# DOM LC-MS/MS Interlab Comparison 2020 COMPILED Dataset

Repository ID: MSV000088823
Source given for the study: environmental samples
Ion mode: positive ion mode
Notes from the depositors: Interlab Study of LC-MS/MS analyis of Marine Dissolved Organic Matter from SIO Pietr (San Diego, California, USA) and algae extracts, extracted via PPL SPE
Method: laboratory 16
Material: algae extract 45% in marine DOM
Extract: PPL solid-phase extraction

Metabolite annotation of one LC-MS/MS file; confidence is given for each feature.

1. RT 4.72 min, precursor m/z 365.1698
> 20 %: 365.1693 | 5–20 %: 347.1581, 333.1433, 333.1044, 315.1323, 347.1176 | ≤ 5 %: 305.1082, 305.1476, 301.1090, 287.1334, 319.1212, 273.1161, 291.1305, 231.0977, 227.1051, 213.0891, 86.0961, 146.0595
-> Ion formula C18H25N2O6+; adduct and structure open. Confidence 0.97.
Peak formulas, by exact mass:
  365.1693 = C18H25N2O6+ precursor
  347.1581 = C18H23N2O5+
  333.1433 = C17H21N2O5+
  315.1323 = C17H19N2O4+
  231.0977 = C9H15N2O5+
  227.1051 = C15H15O2+
  146.0595 = C9H8NO+
  86.0961 = C5H12N+

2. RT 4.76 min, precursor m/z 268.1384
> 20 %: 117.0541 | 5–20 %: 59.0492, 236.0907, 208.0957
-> Ion C10H22NO7+, likely [M+NH4]+ of C10H18O7; structure open. Likely class: Carboxylic acids and derivatives. Confidence 0.97.
Peak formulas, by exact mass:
  117.0541 = C5H9O3+
  59.0492 = C3H7O+

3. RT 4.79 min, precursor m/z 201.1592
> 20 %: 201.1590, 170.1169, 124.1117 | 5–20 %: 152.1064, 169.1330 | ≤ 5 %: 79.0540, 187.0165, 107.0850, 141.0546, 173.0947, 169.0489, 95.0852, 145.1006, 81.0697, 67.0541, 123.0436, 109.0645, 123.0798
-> Ion formula C10H21N2O2+; adduct and structure open. Confidence 0.99.
Peak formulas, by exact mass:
  201.1590 = C10H21N2O2+ precursor
  170.1169 = C9H16NO2+
  169.1330 = C9H17N2O+
  152.1064 = C9H14NO+
  124.1117 = C8H14N+
  107.0850 = C8H11+
  95.0852 = C7H11+
  81.0697 = C6H9+
  79.0540 = C6H7+

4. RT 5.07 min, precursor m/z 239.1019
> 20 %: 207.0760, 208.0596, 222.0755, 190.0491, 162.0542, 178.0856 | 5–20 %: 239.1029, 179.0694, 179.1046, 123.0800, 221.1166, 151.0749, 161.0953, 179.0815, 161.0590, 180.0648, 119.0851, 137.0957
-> Ion formula C11H15N2O4+; adduct and structure open. Confidence 1.00.
Peak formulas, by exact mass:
  239.1029 = C11H15N2O4+ precursor
  222.0755 = C11H12NO4+
  208.0596 = C10H10NO4+
  207.0760 = C10H11N2O3+
  190.0491 = C10H8NO3+
  180.0648 = C9H10NO3+
  179.0815 = C9H11N2O2+
  179.0694 = C10H11O3+
  178.0856 = C10H12NO2+
  162.0542 = C9H8NO2+
  161.0590 = C10H9O2+
  151.0749 = C9H11O2+
  137.0957 = C9H13O+
  123.0800 = C8H11O+
  119.0851 = C9H11+

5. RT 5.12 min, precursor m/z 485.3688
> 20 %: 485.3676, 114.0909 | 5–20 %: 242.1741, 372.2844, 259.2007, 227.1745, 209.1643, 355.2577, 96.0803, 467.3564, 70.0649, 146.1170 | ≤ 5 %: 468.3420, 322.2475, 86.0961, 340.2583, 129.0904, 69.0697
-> Ion C25H49N4O5+, likely [M+H]+ of C25H48N4O5; structure open. Likely class: Carboxylic acids and derivatives. Confidence 0.97.
Peak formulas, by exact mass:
  485.3676 = C25H49N4O5+ precursor
  468.3420 = C25H46N3O5+
  467.3564 = C25H47N4O4+
  372.2844 = C19H38N3O4+
  355.2577 = C19H35N2O4+
  340.2583 = C18H34N3O3+
  322.2475 = C18H32N3O2+
  259.2007 = C13H27N2O3+
  242.1741 = C13H24NO3+
  227.1745 = C12H23N2O2+
  209.1643 = C12H21N2O+
  146.1170 = C7H16NO2+
  129.0904 = C7H13O2+
  114.0909 = C6H12NO+
  96.0803 = C6H10N+
  86.0961 = C5H12N+
  70.0649 = C4H8N+
  69.0697 = C5H9+
Candidates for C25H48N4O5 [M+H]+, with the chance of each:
  COC(=O)CCCCCNC(=O)CCCCCNC(=O)CCCCCNC(=O)CCCCCN (in silico) (21%)
  none of these (79%)

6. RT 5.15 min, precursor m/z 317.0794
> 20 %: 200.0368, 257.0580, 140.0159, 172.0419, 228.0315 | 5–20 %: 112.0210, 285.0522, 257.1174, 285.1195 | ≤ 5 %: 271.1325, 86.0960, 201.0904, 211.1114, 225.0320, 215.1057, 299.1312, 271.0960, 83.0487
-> Ion C12H17N2O6S+, likely [M+H]+ of C12H16N2O6S; structure open. Likely class: Carboxylic acids and derivatives. Confidence 0.95.
Peak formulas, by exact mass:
  257.0580 = C10H13N2O4S+
  228.0315 = C9H10NO4S+
  225.0320 = C9H9N2O3S+
  200.0368 = C8H10NO3S+
  172.0419 = C7H10NO2S+
  140.0159 = C6H6NOS+
  112.0210 = C5H6NS+
  86.0960 = C5H12N+
Candidates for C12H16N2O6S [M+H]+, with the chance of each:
  COC(=O)CNC(=O)C1CSC2(C(=O)OC)CCC(=O)N12 (in silico) (11%)
  none of these (89%)

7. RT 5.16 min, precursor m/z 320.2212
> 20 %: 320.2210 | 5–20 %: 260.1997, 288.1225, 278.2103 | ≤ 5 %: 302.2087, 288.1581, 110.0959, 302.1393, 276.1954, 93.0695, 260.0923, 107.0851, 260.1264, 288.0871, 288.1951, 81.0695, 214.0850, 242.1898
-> Ion formula C19H30NO3+; adduct and structure open. Confidence 0.99.
Peak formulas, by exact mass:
  320.2210 = C19H30NO3+ precursor
  288.1951 = C18H26NO2+
  278.2103 = C17H28NO2+
  276.1954 = C17H26NO2+
  260.1997 = C17H26NO+
  242.1898 = C17H24N+
  110.0959 = C7H12N+
  107.0851 = C8H11+
  93.0695 = C7H9+
  81.0695 = C6H9+

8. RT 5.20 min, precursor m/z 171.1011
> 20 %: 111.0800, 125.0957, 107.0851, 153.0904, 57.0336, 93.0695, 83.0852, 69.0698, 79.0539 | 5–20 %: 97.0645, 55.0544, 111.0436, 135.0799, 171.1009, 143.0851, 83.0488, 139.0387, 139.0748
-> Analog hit: 6-[(2Z)-pent-2-en-1-yl]oxan-2-one | CCC=CCC1CCCC(=O)O1 | [M+H]+ | delta +1.9793 | +O -CH2. So [M+H]+ of C9H14O3. The formula is firmer than the structure.
Peak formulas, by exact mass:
  171.1009 = C9H15O3+ precursor
  153.0904 = C9H13O2+
  135.0799 = C9H11O+
  125.0957 = C8H13O+
  111.0800 = C7H11O+
  111.0436 = C6H7O2+
  107.0851 = C8H11+
  97.0645 = C6H9O+
  93.0695 = C7H9+
  83.0852 = C6H11+
  83.0488 = C5H7O+
  79.0539 = C6H7+
  69.0698 = C5H9+
  57.0336 = C3H5O+
  55.0544 = C4H7+

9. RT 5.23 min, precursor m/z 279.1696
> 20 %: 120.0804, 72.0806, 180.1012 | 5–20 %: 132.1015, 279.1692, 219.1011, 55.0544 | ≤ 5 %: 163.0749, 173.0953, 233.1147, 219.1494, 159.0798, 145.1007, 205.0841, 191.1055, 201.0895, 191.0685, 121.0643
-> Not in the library, but it fragments like Valylphenylalanine (CC(C)C(N)C(O)=NC(Cc1ccccc1)C(=O)O) offset by +14.0157 = +CH2. That gives C15H22N2O3 ([M+H]+). The formula is firmer than the structure.
Peak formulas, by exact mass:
  279.1692 = C15H23N2O3+ precursor
  180.1012 = C10H14NO2+
  163.0749 = C10H11O2+
  121.0643 = C8H9O+
  120.0804 = C8H10N+
  72.0806 = C4H10N+

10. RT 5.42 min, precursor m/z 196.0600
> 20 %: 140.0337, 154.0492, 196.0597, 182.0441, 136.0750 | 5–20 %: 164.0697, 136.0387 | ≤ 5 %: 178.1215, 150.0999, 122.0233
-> Ion formula C9H10NO4+; adduct and structure open. Likely class: Pyridines and derivatives. Confidence 1.00.
Peak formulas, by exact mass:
  196.0597 = C9H10NO4+ precursor
  182.0441 = C8H8NO4+
  154.0492 = C7H8NO3+
  140.0337 = C6H6NO3+
  136.0387 = C7H6NO2+

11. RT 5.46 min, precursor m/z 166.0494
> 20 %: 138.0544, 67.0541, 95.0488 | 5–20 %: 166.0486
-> Ion formula C8H8NO3+; adduct and structure open. Confidence 0.99.
Peak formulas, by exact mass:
  166.0486 = C8H8NO3+ precursor
  138.0544 = C7H8NO2+
  95.0488 = C6H7O+
  67.0541 = C5H7+

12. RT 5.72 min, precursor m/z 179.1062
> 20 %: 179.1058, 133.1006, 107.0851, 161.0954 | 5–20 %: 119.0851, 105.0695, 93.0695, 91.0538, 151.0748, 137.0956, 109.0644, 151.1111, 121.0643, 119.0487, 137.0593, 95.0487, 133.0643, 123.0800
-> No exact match. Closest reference: Dihydrojasmonic Acid, CCCCCC1C(=O)CCC1CC(=O)O ([M+H-2H2O]+ 177.1274), shifted by +1.9793 (+O -CH2). Ion formula C11H15O2+. The link is tentative.
Peak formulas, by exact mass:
  179.1058 = C11H15O2+ precursor
  161.0954 = C11H13O+
  151.1111 = C10H15O+
  151.0748 = C9H11O2+
  137.0956 = C9H13O+
  137.0593 = C8H9O2+
  133.1006 = C10H13+
  133.0643 = C9H9O+
  123.0800 = C8H11O+
  121.0643 = C8H9O+
  119.0851 = C9H11+
  119.0487 = C8H7O+
  109.0644 = C7H9O+
  107.0851 = C8H11+
  105.0695 = C8H9+
  95.0487 = C6H7O+
  93.0695 = C7H9+
  91.0538 = C7H7+

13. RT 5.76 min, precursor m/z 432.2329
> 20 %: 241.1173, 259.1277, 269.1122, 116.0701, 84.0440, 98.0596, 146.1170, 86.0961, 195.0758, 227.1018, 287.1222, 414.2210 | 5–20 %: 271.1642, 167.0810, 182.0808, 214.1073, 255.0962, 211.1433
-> Ion C19H34N3O8+, likely [M+H]+ of C19H33N3O8; structure open. Likely class: Polypeptides. Confidence 0.99.
Peak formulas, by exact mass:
  414.2210 = C19H32N3O7+
  287.1222 = C12H19N2O6+
  271.1642 = C13H23N2O4+
  269.1122 = C12H17N2O5+
  259.1277 = C11H19N2O5+
  255.0962 = C11H15N2O5+
  241.1173 = C11H17N2O4+
  227.1018 = C10H15N2O4+
  214.1073 = C10H16NO4+
  211.1433 = C11H19N2O2+
  195.0758 = C9H11N2O3+
  182.0808 = C9H12NO3+
  167.0810 = C8H11N2O2+
  146.1170 = C7H16NO2+
  116.0701 = C5H10NO2+
  98.0596 = C5H8NO+
  86.0961 = C5H12N+
  84.0440 = C4H6NO+

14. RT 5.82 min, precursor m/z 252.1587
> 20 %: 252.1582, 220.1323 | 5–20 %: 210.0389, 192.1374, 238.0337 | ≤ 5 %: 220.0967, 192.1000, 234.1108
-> Ion C14H22NO3+, likely [M+H]+ of C14H21NO3; structure open. Confidence 0.95.
Peak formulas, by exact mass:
  252.1582 = C14H22NO3+ precursor
  220.1323 = C13H18NO2+
  192.1374 = C12H18NO+
Candidates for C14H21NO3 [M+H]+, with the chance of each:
  COC(=O)CCCCCCCc1ccc(O)cn1 (in silico) (10%)
  none of these (90%)

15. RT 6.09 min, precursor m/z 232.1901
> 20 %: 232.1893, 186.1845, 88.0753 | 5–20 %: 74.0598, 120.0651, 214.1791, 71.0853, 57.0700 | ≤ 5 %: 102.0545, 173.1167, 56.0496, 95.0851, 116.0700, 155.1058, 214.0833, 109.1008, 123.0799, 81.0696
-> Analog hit: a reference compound | CCCCCCCCNC(CO)C(=O)O | [M+H]+ | delta +14.0157 | +CH2. So [M+H]+ of C12H25NO3. The scaffold is a hypothesis.
Peak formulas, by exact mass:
  232.1893 = C12H26NO3+ precursor
  214.1791 = C12H24NO2+
  186.1845 = C11H24NO+
  120.0651 = C4H10NO3+
  116.0700 = C5H10NO2+
  102.0545 = C4H8NO2+
  88.0753 = C4H10NO+
  74.0598 = C3H8NO+
  71.0853 = C5H11+
  57.0700 = C4H9+
  56.0496 = C3H6N+

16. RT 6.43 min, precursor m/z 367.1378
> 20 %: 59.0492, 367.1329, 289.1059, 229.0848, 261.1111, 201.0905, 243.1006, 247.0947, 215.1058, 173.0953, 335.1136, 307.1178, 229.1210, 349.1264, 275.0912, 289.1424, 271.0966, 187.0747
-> Unknown.

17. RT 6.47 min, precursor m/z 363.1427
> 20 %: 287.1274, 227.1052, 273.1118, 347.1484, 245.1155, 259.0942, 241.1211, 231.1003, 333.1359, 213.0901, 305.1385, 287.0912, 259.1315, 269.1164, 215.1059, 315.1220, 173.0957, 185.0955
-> Ion formula C19H23O7+; adduct and structure open. Confidence 0.98.
Peak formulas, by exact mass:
  315.1220 = C18H19O5+
  305.1385 = C17H21O5+
  287.1274 = C17H19O4+
  287.0912 = C16H15O5+
  273.1118 = C16H17O4+
  269.1164 = C17H17O3+
  259.1315 = C16H19O3+
  241.1211 = C16H17O2+
  231.1003 = C14H15O3+
  227.1052 = C15H15O2+
  215.1059 = C14H15O2+
  213.0901 = C14H13O2+
  185.0955 = C13H13O+
  173.0957 = C12H13O+

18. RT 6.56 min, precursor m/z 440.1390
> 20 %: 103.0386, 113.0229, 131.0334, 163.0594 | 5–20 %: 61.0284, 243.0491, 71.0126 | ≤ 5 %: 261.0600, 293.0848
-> Ion formula C16H26NO13+; adduct and structure open. Confidence 0.97.
Peak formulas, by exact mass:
  243.0491 = C10H11O7+
  163.0594 = C6H11O5+
  131.0334 = C5H7O4+
  113.0229 = C5H5O3+
  103.0386 = C4H7O3+
  71.0126 = C3H3O2+
  61.0284 = C2H5O2+

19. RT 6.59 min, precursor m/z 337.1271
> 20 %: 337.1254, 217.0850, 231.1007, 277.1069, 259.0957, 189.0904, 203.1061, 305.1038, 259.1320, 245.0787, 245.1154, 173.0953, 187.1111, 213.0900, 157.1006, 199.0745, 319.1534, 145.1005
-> Ion formula C17H21O7+; adduct and structure open. Confidence 0.99.
Peak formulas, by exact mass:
  337.1254 = C17H21O7+ precursor
  277.1069 = C15H17O5+
  259.1320 = C16H19O3+
  259.0957 = C15H15O4+
  231.1007 = C14H15O3+
  217.0850 = C13H13O3+
  213.0900 = C14H13O2+
  203.1061 = C13H15O2+
  199.0745 = C13H11O2+
  189.0904 = C12H13O2+
  187.1111 = C13H15O+
  173.0953 = C12H13O+
  157.1006 = C12H13+
  145.1005 = C11H13+

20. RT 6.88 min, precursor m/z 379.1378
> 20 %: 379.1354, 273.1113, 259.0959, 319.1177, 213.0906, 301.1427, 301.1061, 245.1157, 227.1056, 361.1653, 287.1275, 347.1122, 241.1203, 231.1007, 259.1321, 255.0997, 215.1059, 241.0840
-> No annotation.

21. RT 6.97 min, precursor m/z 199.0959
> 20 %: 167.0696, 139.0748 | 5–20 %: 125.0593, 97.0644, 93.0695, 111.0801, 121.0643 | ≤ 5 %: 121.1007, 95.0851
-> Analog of 2,6-Dimethoxy-4-methylphenol (COc1cc(C)cc(OC)c1O); mass difference +30.0106, +CH2O. Likely C10H14O4, observed as [M+H]+. The link is tentative.
Peak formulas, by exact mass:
  167.0696 = C9H11O3+
  139.0748 = C8H11O2+
  125.0593 = C7H9O2+
  121.0643 = C8H9O+
  111.0801 = C7H11O+
  97.0644 = C6H9O+

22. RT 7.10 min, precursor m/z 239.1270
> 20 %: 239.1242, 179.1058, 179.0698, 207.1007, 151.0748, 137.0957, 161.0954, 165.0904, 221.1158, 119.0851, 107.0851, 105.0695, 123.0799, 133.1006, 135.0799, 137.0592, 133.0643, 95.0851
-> Unknown.

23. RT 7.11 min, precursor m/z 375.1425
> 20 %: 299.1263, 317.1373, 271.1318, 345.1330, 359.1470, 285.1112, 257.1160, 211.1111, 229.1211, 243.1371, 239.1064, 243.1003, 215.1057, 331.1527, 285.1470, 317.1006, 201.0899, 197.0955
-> Ion formula C20H23O7+; adduct and structure open. Possibly formed in the source. Confidence 0.93.
Peak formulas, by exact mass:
  345.1330 = C19H21O6+
  331.1527 = C19H23O5+
  317.1373 = C18H21O5+
  317.1006 = C17H17O6+
  299.1263 = C18H19O4+
  285.1470 = C18H21O3+
  285.1112 = C17H17O4+
  271.1318 = C17H19O3+
  257.1160 = C16H17O3+
  243.1371 = C16H19O2+
  243.1003 = C15H15O3+
  239.1064 = C16H15O2+
  229.1211 = C15H17O2+
  215.1057 = C14H15O2+
  211.1111 = C15H15O+
  201.0899 = C13H13O2+
  197.0955 = C14H13O+

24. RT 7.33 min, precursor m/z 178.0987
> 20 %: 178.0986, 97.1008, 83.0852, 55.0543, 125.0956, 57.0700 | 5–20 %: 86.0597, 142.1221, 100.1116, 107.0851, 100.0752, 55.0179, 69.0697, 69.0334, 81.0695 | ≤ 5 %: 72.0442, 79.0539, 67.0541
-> Ion C8H17ClNO+, likely [M+H]+ of C8H16ClNO; structure open. Confidence 0.94.
Peak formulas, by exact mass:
  178.0986 = C8H17ClNO+ precursor
  142.1221 = C8H16NO+
  100.1116 = C6H14N+
  100.0752 = C5H10NO+
  97.1008 = C7H13+
  86.0597 = C4H8NO+
  83.0852 = C6H11+
  81.0695 = C6H9+
  79.0539 = C6H7+
  72.0442 = C3H6NO+
  69.0697 = C5H9+
  69.0334 = C4H5O+
  67.0541 = C5H7+
  57.0700 = C4H9+
  55.0543 = C4H7+
  55.0179 = C3H3O+
Candidates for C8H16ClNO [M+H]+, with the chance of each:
  8-chlorooctanamide, NC(=O)CCCCCCCCl (52%)
  none of these (48%)

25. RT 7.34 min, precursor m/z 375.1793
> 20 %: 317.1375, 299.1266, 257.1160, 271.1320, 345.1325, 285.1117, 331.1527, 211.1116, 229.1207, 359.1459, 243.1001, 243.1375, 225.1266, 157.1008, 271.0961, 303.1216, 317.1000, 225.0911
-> Ion formula C21H27O6+; adduct and structure open. Confidence 0.98.
Peak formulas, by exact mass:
  345.1325 = C19H21O6+
  331.1527 = C19H23O5+
  317.1375 = C18H21O5+
  317.1000 = C17H17O6+
  303.1216 = C17H19O5+
  299.1266 = C18H19O4+
  285.1117 = C17H17O4+
  271.1320 = C17H19O3+
  271.0961 = C16H15O4+
  257.1160 = C16H17O3+
  243.1375 = C16H19O2+
  243.1001 = C15H15O3+
  229.1207 = C15H17O2+
  225.1266 = C16H17O+
  225.0911 = C15H13O2+
  211.1116 = C15H15O+
  157.1008 = C12H13+

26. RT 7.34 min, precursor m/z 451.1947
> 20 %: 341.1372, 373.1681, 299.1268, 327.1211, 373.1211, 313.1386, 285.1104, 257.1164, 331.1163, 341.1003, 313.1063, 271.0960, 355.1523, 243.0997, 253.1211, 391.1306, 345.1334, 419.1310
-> Ion formula C23H31O9+; adduct and structure open. Confidence 0.94.
Peak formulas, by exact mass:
  355.1523 = C21H23O5+
  345.1334 = C19H21O6+
  341.1372 = C20H21O5+
  331.1163 = C18H19O6+
  299.1268 = C18H19O4+
  271.0960 = C16H15O4+
  257.1164 = C16H17O3+
  253.1211 = C17H17O2+

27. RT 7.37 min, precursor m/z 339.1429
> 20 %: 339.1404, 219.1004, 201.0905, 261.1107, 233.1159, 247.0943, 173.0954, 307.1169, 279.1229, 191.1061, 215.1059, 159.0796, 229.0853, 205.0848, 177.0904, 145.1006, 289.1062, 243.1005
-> Not annotated.

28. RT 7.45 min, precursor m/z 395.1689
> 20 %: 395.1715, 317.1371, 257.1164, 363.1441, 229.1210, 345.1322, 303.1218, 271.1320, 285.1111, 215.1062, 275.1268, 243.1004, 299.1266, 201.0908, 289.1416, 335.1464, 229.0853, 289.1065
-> No annotation.

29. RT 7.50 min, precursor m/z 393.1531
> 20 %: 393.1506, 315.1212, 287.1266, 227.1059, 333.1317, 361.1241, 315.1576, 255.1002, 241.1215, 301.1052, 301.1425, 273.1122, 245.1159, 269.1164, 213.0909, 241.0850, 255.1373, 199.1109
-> No annotation.
